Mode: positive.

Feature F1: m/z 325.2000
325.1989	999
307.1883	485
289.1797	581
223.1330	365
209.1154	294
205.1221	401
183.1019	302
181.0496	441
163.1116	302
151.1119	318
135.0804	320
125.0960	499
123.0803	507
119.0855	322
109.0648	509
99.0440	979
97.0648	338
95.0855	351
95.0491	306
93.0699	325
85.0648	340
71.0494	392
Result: Unassigned. RT = 2.6 min

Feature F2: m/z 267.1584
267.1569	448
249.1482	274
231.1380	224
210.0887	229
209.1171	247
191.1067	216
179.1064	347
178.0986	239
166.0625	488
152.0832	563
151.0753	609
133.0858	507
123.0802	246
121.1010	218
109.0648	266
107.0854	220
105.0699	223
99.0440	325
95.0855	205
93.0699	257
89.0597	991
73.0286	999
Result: Composition C15H23O4+; not identified further. Estimated probability 1.00. RT = 2.6 min.
Peaks: 73.0286: C3H5O2+ | 93.0699: C7H9+ | 95.0855: C7H11+ | 99.0440: C5H7O2+ | 105.0699: C8H9+ | 107.0854: C8H11+ | 109.0648: C7H9O+ | 121.1010: C9H13+ | 123.0802: C8H11O+ | 151.0753: C9H11O2+ | 152.0832: C9H12O2+• | 166.0625: C9H10O3+• | 178.0986: C11H14O2+• | 179.1064: C11H15O2+ (C4H8O2 lost) | 191.1067: C12H15O2+ (C3H8O2 lost) | 209.1171: C12H17O3+ (C3H6O lost) | 210.0887: C11H14O4+• | 231.1380: C15H19O2+ (2 H2O lost) | 249.1482: C15H21O3+ (H2O lost) | 267.1569: precursor

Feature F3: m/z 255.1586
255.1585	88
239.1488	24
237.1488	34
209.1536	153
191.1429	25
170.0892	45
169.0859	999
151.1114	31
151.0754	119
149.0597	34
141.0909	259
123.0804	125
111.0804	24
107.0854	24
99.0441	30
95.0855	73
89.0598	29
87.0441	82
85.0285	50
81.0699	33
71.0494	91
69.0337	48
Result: Composition C14H23O4+; not identified further. Estimated probability 1.00. RT = 2.6 min.
Peaks: 69.0337: C4H5O+ | 71.0494: C4H7O+ | 85.0285: C4H5O2+ | 87.0441: C4H7O2+ | 95.0855: C7H11+ | 123.0804: C8H11O+ | 141.0909: C8H13O2+ | 151.0754: C9H11O2+ | 169.0859: C9H13O3+ (C5H10O lost) | 209.1536: C13H21O2+ (CH2O2 lost) | 255.1585: precursor

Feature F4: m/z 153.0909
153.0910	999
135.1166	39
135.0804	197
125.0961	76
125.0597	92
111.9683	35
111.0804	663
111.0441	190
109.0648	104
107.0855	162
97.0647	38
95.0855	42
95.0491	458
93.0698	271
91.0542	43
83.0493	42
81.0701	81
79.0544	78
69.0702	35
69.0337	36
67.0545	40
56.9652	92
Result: Composition C9H13O2+; not identified further. Estimated probability 1.00. RT = 2.6 min.
Peaks: 67.0545: C5H7+ (C4H6O2 lost) | 69.0337: C4H5O+ (C5H8O lost) | 69.0702: C5H9+ (C4H4O2 lost) | 79.0544: C6H7+ (C3H6O2 lost) | 81.0701: C6H9+ (C3H4O2 lost) | 83.0493: C5H7O+ (C4H6O lost) | 91.0542: C7H7+ (C2H6O2 lost) | 93.0698: C7H9+ (C2H4O2 lost) | 95.0491: C6H7O+ (C3H6O lost) | 95.0855: C7H11+ (C2H2O2 lost) | 97.0647: C6H9O+ (C3H4O lost) | 107.0855: C8H11+ (CH2O2 lost) | 109.0648: C7H9O+ (C2H4O lost) | 111.0441: C6H7O2+ (C3H6 lost) | 111.0804: C7H11O+ (C2H2O lost) | 125.0597: C7H9O2+ (C2H4 lost) | 125.0961: C8H13O+ (CO lost) | 135.0804: C9H11O+ (H2O lost) | 153.0910: precursor

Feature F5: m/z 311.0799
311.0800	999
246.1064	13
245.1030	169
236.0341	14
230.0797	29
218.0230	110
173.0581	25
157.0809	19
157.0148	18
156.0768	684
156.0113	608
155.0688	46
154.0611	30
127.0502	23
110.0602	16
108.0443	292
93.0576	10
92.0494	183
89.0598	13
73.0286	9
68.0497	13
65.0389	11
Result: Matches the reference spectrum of Sulfadimethoxine. Formula C12H14N4O4S, ion [M+H]+, structure COc1cc(NS(=O)(=O)c2ccc(N)cc2)nc(OC)n1. Could also be Sulfadoxine (COc1ncnc(NS(=O)(=O)c2ccc(N)cc2)c1OC). RT = 2.6 min.
Peaks: 65.0389: C5H5+ | 92.0494: C6H6N+ | 108.0443: C6H6NO+ | 110.0602: C6H8NO+ | 127.0502: C5H7N2O2+ | 154.0611: C6H8N3O2+ | 156.0113: C6H6NO2S+ | 156.0768: C6H10N3O2+ | 218.0230: C6H8N3O4S+ (C6H7N lost) | 245.1030: C12H13N4O2+ (H2O2S lost) | 311.0800: precursor

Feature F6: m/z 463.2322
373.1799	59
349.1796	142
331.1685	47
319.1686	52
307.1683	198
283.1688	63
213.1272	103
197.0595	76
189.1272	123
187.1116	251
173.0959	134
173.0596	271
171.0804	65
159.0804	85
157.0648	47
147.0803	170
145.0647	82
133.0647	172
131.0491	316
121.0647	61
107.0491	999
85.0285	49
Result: Putatively 2-[1,7-bis(4-hydroxyphenyl)heptan-3-yloxy]-6-(hydroxymethyl)oxane-3,4,5-triol (C25H34O8, [M+H]+): c1(CCC(CCCCc2ccc(O)cc2)OC2OC(CO)C(O)C(O)C2O)ccc(O)cc1 Stereochemistry is not determined. RT = 2.6 min.
Peaks: 85.0285: C4H5O2+ | 107.0491: C7H7O+ | 121.0647: C8H9O+ | 131.0491: C9H7O+ | 133.0647: C9H9O+ | 145.0647: C10H9O+ | 147.0803: C10H11O+ | 157.0648: C11H9O+ | 159.0804: C11H11O+ | 171.0804: C12H11O+ | 173.0596: C11H9O2+ | 173.0959: C12H13O+ | 187.1116: C13H15O+ | 189.1272: C13H17O+ | 197.0595: C13H9O2+ | 213.1272: C15H17O+ | 283.1688: C19H23O2+ | 319.1686: C22H23O2+ | 349.1796: C23H25O3+ | 373.1799: C25H25O3+ (H10O5 lost)

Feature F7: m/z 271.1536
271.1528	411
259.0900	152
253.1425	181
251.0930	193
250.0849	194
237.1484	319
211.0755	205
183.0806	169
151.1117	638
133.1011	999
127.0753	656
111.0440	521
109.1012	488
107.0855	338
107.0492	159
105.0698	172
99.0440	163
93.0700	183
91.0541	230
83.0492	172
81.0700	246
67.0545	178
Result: Composition C14H23O5+; not identified further. Estimated probability 0.99. RT = 2.7 min.
Peaks: 67.0545: C5H7+ | 81.0700: C6H9+ | 83.0492: C5H7O+ | 91.0541: C7H7+ | 93.0700: C7H9+ | 99.0440: C5H7O2+ | 105.0698: C8H9+ | 107.0492: C7H7O+ | 107.0855: C8H11+ | 109.1012: C8H13+ | 111.0440: C6H7O2+ | 127.0753: C7H11O2+ | 133.1011: C10H13+ | 151.1117: C10H15O+ | 183.0806: C13H11O+ (CH12O4 lost) | 253.1425: C14H21O4+ (H2O lost) | 271.1528: precursor

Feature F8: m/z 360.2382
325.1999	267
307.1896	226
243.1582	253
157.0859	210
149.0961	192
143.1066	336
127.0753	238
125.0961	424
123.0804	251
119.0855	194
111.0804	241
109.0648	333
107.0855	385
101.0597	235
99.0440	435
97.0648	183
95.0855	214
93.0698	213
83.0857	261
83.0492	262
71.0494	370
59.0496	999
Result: Likely formula C18H30O6 ([M+NH4]+, ion C18H34NO6+). Estimated probability 0.97. RT = 2.7 min.
Peaks: 59.0496: C3H7O+ | 71.0494: C4H7O+ | 83.0492: C5H7O+ | 83.0857: C6H11+ | 93.0698: C7H9+ | 95.0855: C7H11+ | 97.0648: C6H9O+ | 99.0440: C5H7O2+ | 101.0597: C5H9O2+ | 107.0855: C8H11+ | 109.0648: C7H9O+ | 111.0804: C7H11O+ | 119.0855: C9H11+ | 123.0804: C8H11O+ | 125.0961: C8H13O+ | 127.0753: C7H11O2+ | 143.1066: C8H15O2+ | 149.0961: C10H13O+ | 157.0859: C8H13O3+ | 243.1582: C13H23O4+ | 307.1896: C18H27O4+ (2 H2O + NH3 lost) | 325.1999: C18H29O5+ (H2O + NH3 lost)

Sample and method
Source given for the study: environmental samples
Acquired on: Q Exactive
Preparation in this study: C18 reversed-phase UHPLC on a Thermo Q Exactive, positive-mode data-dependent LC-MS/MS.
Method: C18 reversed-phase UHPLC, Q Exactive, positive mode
Project: EMP 500 Metabolomics
